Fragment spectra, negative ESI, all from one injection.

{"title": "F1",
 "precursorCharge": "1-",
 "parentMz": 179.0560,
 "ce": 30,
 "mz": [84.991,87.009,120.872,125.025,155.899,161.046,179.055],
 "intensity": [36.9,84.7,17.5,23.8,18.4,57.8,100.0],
 "assignment": ["","C3H3O3- loss of C3H8O3","","C6H5O3- loss of 3 H2O","","C6H9O5- loss of H2O","C6H11O6- precursor"]}
Result: C6H11O6-; most likely C6H12O6 as [M-H]-. No structure assigned. Retention time: 0.5 min.
Structure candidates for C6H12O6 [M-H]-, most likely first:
- 42% myo-Inositol, OC1C(O)C(O)C(O)C(O)C1O
- 58% something else

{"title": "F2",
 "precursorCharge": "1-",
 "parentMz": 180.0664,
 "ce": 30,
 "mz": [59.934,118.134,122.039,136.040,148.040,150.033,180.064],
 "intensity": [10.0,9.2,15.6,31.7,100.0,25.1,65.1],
 "assignment": ["","","","C7H6NO2- loss of C2H4O","C8H6NO2- loss of CH4O","",""]}
Result: C9H10NO3-; most likely C9H11NO3 as [M-H]-. No structure assigned. Retention time: 0.6 min.

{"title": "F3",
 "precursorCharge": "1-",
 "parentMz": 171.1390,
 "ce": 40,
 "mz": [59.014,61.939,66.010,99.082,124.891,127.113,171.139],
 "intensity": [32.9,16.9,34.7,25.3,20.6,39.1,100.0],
 "assignment": ["C2H3O2- loss of C8H16","","","C6H11O- loss of C4H8O","","C8H15O- loss of C2H4O","C10H19O2- precursor"]}
Result: C10H19O2-; most likely C10H20O2 as [M-H]-. No structure assigned. Retention time: 0.7 min.

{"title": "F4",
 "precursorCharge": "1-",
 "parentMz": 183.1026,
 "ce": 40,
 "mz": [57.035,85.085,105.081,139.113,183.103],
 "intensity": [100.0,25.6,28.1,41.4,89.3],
 "assignment": ["C3H5O- loss of C7H10O2","","","C9H15O- loss of CO2","C10H15O3- precursor"]}
Result: C10H15O3-; most likely C10H16O3 as [M-H]-. No structure assigned. Retention time: 0.7 min.
Structure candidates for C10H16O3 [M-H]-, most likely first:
- 37% 3-isopropenyl-6-oxoheptanoic acid, C=C(C)C(CCC(C)=O)CC(=O)O
- 5% CC(=O)CC1C(CC(=O)O)C1(C)C
- 58% something else

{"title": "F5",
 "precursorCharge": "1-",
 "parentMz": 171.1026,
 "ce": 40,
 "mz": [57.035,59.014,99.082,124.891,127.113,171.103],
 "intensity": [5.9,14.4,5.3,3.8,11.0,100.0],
 "assignment": ["C3H5O- loss of C6H10O2","C2H3O2- loss of C7H12O","C6H11O- loss of C3H4O2","","C8H15O- loss of CO2","C9H15O3- precursor"]}
Result: C9H15O3-; most likely C9H16O3 as [M-H]-. No structure assigned. Retention time: 0.8 min.

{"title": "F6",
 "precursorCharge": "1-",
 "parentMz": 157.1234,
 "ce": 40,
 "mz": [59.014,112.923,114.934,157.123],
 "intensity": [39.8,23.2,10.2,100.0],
 "assignment": ["C2H3O2- loss of C7H14","","","C9H17O2- precursor"]}
Result: C9H17O2-; most likely C9H18O2 as [M-H]-. No structure assigned. Retention time: 0.9 min.
Structure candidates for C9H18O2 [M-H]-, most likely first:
- 27% Heptyl acetate, CCCCCCCOC(C)=O
- 7% 3,5,5-trimethyl-hexanoic acid, CC(CC(=O)O)CC(C)(C)C
- 66% something else

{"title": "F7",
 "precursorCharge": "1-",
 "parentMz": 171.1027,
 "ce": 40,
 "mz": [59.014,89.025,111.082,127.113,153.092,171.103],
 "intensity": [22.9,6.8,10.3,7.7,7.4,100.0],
 "assignment": ["C2H3O2- loss of C7H12O","C3H5O3- loss of C6H10","C7H11O- loss of C2H4O2","C8H15O- loss of CO2","C9H13O2- loss of H2O","C9H15O3- precursor"]}
Result: Ion formula C9H15O3-; adduct and structure open. Retention time: 0.9 min.

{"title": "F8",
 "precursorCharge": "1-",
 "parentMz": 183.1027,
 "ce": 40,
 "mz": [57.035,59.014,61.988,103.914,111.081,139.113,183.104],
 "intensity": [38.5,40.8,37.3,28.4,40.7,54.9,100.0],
 "assignment": ["C3H5O- loss of C7H10O2","C2H3O2- loss of C8H12O","","","C7H11O- loss of C3H4O2","C9H15O- loss of CO2","C10H15O3- precursor"]}
Result: Ion formula C10H15O3-; adduct and structure open. Retention time: 0.9 min.

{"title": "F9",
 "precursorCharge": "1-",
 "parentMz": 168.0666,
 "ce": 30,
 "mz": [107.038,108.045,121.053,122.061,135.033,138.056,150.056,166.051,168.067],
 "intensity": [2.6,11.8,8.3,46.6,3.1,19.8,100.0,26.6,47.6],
 "assignment": ["","C6H6NO- loss of C2H4O2","","C7H8NO- loss of CH2O2","","C7H8NO2- loss of CH2O","C8H8NO2- loss of H2O","","C8H10NO3- precursor"]}
Result: Putatively pyridoxine (C8H11NO3, [M-H]-): Cc1ncc(CO)c(CO)c1O. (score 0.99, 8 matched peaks). Retention time: 0.9 min.

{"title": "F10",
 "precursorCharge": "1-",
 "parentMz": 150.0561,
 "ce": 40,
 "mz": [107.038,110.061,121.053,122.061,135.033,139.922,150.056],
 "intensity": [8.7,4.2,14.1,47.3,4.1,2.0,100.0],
 "assignment": ["C6H5NO-•","","C7H7NO-•","C7H8NO- loss of CO","","","C8H8NO2- precursor"]}
Result: Ion formula C8H8NO2-; adduct and structure open. Retention time: 0.9 min.

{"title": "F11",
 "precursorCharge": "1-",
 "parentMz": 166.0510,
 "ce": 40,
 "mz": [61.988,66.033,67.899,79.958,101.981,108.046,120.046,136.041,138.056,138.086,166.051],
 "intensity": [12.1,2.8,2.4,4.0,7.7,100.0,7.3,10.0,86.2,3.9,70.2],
 "assignment": ["","","","","","C6H6NO- loss of C2H2O2","C7H6NO- loss of CH2O2","C7H6NO2- loss of CH2O","C7H8NO2- loss of CO","","C8H8NO3- precursor"]}
Result: Ion formula C8H8NO3-; adduct and structure open. Likely class: Pyridines and derivatives. Retention time: 0.9 min.

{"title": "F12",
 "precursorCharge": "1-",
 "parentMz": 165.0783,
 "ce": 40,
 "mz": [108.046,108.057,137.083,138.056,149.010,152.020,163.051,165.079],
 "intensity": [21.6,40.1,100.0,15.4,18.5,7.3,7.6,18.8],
 "assignment": ["C6H6NO- loss of CH3N3","C5H6N3- loss of C2H3NO","C6H9N4- loss of CO","","","","","C7H9N4O- precursor"]}
Result: C7H9N4O-; most likely C7H10N4O as [M-H]-. No structure assigned. Retention time: 0.9 min.
Structure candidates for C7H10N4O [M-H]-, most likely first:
- 51% 4-amino-5-formamidomethyl-2-methylpyrimidine, Cc1ncc(CNC=O)c(N)n1
- 49% something else

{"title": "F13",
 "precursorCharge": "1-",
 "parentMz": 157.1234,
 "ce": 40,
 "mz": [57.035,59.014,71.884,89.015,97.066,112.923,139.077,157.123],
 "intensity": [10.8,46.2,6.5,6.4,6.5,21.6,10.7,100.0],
 "assignment": ["C3H5O- loss of C6H12O","C2H3O2- loss of C7H14","","","C6H9O- loss of C3H8O","","","C9H17O2- precursor"]}
Result: C9H17O2-; most likely C9H18O2 as [M-H]-. No structure assigned. Retention time: 1.0 min.
Structure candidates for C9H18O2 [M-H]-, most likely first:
- 22% Heptyl acetate, CCCCCCCOC(C)=O
- 16% Methyl n-octanoate, CCCCCCCC(=O)OC
- 3% 4-Methyl-octanoic Acid, CCCCC(C)CCC(=O)O
- 59% something else

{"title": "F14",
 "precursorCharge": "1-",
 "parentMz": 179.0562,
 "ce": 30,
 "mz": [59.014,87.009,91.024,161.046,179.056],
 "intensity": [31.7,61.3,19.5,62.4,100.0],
 "assignment": ["C2H3O2- loss of C4H8O4","C3H3O3- loss of C3H8O3","","C6H9O5- loss of H2O","C6H11O6- precursor"]}
Result: Ion formula C6H11O6-; adduct and structure open. Retention time: 1.1 min.

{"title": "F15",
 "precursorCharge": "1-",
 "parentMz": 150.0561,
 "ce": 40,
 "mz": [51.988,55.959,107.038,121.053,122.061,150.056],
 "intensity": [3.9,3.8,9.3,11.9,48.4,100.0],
 "assignment": ["","","C6H5NO-•","C7H7NO-•","C7H8NO- loss of CO","C8H8NO2- precursor"]}
Result: Ion formula C8H8NO2-; adduct and structure open. Retention time: 1.1 min.

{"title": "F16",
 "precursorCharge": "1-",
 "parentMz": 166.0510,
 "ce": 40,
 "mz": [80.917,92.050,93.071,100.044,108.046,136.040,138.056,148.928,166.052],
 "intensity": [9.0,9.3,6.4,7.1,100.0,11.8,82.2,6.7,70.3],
 "assignment": ["","C6H6N- loss of C2H2O3","","","C6H6NO- loss of C2H2O2","C7H6NO2- loss of CH2O","C7H8NO2- loss of CO","","C8H8NO3- precursor"]}
Result: Ion formula C8H8NO3-; adduct and structure open. Likely class: Pyridines and derivatives. Retention time: 1.1 min.

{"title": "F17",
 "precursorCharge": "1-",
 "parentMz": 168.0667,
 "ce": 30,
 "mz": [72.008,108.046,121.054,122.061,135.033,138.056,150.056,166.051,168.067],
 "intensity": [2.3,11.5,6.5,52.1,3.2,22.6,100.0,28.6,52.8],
 "assignment": ["","C6H6NO- loss of C2H4O2","","C7H8NO- loss of CH2O2","","C7H8NO2- loss of CH2O","C8H8NO2- loss of H2O","","C8H10NO3- precursor"]}
Result: pyridoxine, C8H11NO3, [M-H]-, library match (level 2). SMILES Cc1ncc(CO)c(CO)c1O. (Organoheterocyclic compounds / Pyridines and derivatives). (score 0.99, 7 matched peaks). Retention time: 1.1 min.

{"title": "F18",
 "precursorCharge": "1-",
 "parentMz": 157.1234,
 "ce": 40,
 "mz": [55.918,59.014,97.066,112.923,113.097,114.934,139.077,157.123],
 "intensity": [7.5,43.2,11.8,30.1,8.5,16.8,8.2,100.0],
 "assignment": ["","C2H3O2- loss of C7H14","C6H9O- loss of C3H8O","","C7H13O- loss of C2H4O","","","C9H17O2- precursor"]}
Result: C9H17O2-; most likely C9H18O2 as [M-H]-. No structure assigned. Retention time: 1.1 min.
Structure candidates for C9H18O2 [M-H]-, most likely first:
- 27% Heptyl acetate, CCCCCCCOC(C)=O
- 7% 3,5,5-trimethyl-hexanoic acid, CC(CC(=O)O)CC(C)(C)C
- 66% something else

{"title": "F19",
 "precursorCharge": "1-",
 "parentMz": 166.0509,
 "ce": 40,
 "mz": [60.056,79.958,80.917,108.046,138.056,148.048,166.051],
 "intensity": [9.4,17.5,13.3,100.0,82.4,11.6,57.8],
 "assignment": ["","","","C6H6NO- loss of C2H2O2","C7H8NO2- loss of CO","","C8H8NO3- precursor"]}
Result: Ion formula C8H8NO3-; adduct and structure open. Likely class: Pyridines and derivatives. Retention time: 1.2 min.

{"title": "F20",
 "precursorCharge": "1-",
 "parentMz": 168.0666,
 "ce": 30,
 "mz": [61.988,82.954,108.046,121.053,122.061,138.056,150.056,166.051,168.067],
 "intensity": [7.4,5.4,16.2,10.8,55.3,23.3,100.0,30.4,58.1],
 "assignment": ["","","C6H6NO- loss of C2H4O2","C7H7NO-•","C7H8NO- loss of CH2O2","C7H8NO2- loss of CH2O","C8H8NO2- loss of H2O","","C8H10NO3- precursor"]}
Result: [M-H]- of pyridoxine (C8H11NO3); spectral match. Cc1ncc(CO)c(CO)c1O. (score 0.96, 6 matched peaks). Retention time: 1.2 min.

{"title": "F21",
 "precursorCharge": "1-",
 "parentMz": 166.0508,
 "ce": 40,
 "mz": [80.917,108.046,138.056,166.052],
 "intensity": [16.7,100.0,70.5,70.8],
 "assignment": ["","C6H6NO- loss of C2H2O2","C7H8NO2- loss of CO","C8H8NO3- precursor"]}
Result: Ion formula C8H8NO3-; adduct and structure open. Retention time: 1.3 min.

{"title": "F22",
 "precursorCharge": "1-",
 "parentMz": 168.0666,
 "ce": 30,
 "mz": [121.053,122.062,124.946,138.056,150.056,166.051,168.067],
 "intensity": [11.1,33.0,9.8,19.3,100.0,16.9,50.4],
 "assignment": ["C7H7NO-•","C7H8NO- loss of CH2O2","","C7H8NO2- loss of CH2O","C8H8NO2- loss of H2O","","C8H10NO3- precursor"]}
Result: Level 2: pyridoxine | C8H11NO3 | [M-H]- | Cc1ncc(CO)c(CO)c1O. Class: Organoheterocyclic compounds / Pyridines and derivatives. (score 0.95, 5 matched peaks). Retention time: 1.3 min.

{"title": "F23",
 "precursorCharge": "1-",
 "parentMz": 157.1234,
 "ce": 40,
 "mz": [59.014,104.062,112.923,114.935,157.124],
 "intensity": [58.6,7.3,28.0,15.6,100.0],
 "assignment": ["C2H3O2- loss of C7H14","","","","C9H17O2- precursor"]}
Result: C9H17O2-; most likely C9H18O2 as [M-H]-. No structure assigned. Retention time: 1.3 min.
Structure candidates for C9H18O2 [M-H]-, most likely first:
- 27% Heptyl acetate, CCCCCCCOC(C)=O
- 7% 3,5,5-trimethyl-hexanoic acid, CC(CC(=O)O)CC(C)(C)C
- 66% something else

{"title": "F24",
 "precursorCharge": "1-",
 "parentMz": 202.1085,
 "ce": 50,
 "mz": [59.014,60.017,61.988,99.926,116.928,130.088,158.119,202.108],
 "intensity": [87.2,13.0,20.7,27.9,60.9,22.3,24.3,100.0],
 "assignment": ["C2H3O2- loss of C7H13NO2","","","","","C6H12NO2- loss of C3H4O2","C8H16NO2- loss of CO2","C9H16NO4- precursor"]}
Result: Ion formula C9H16NO4-; adduct and structure open. Retention time: 1.4 min.

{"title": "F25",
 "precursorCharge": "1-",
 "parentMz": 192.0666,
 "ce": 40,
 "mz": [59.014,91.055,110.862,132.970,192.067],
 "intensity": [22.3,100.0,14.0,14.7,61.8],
 "assignment": ["C2H3O2- loss of C8H7NO","C7H7- loss of C3H3NO3","","","C10H10NO3- precursor"]}
Result: C10H10NO3-; most likely C10H11NO3 as [M-H]-. No structure assigned. Retention time: 1.4 min.
Structure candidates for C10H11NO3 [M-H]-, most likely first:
- 30% N-Formyl-phenylalanine, O=CNC(Cc1ccccc1)C(=O)O
- 7% 3-Methylhippuric acid, Cc1cccc(C(=O)NCC(=O)O)c1
- 7% 4-Methylhippuric acid, Cc1ccc(C(=O)NCC(=O)O)cc1
- 56% something else

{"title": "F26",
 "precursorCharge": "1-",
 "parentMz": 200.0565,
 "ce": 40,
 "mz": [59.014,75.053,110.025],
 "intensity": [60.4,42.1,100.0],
 "assignment": ["C2H3O2- loss of C6H7NO3","","C5H4NO2- loss of C3H6O3"]}
Result: Ion formula C8H10NO5-; adduct and structure open. Retention time: 1.5 min.

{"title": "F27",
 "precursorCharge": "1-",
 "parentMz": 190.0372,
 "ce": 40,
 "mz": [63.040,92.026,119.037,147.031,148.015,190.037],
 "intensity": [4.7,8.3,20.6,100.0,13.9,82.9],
 "assignment": ["","C4H2N3- loss of C3H2N2O2","C5H3N4- loss of C2HNO2","","","C7H4N5O2- precursor"]}
Result: C7H4N5O2-; most likely C7H5N5O2 as [M-H]-. No structure assigned. Likely class: Pteridines and derivatives. Retention time: 1.5 min.
Structure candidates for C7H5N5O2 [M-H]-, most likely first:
- 35% 2-amino-4-oxo-1H-pteridine-6-carbaldehyde, Nc1nc(=O)c2nc(C=O)cnc2[nH]1
- 9% 7-amino-8H-pyrazino[2,3-e][1,3]diazepine-5,9-dione, Nc1nc(=O)c2nccnc2c(=O)[nH]1
- 4% ADG, NC(=O)C1=C2C(=O)N=C(N)N=C2N=C1
- 4% 2-amino-7-methylpteridine-4,6-dione, CC1=NC2=NC(N)=NC(=O)C2=NC1=O
- 48% something else

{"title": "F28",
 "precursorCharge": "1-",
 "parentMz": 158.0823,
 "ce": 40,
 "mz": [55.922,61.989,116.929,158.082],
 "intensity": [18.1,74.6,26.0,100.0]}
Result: Ion formula C7H12NO3-; adduct and structure open. Retention time: 1.6 min.

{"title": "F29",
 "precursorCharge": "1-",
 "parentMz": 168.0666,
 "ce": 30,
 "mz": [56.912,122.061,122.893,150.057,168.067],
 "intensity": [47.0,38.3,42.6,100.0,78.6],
 "assignment": ["","C7H8NO- loss of CH2O2","","C8H8NO2- loss of H2O","C8H10NO3- precursor"]}
Result: Ion formula C8H10NO3-; adduct and structure open. Retention time: 1.6 min.

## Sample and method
Instrument: Thermo Orbitrap Exploris 120
Run type: pooled QC
Run details: material: Tumor cells; chromatography: HILIC; Atlantis Premier BEH Z-HILIC Column (2.1 × 100 mm, 1.7 μm)
Dataset: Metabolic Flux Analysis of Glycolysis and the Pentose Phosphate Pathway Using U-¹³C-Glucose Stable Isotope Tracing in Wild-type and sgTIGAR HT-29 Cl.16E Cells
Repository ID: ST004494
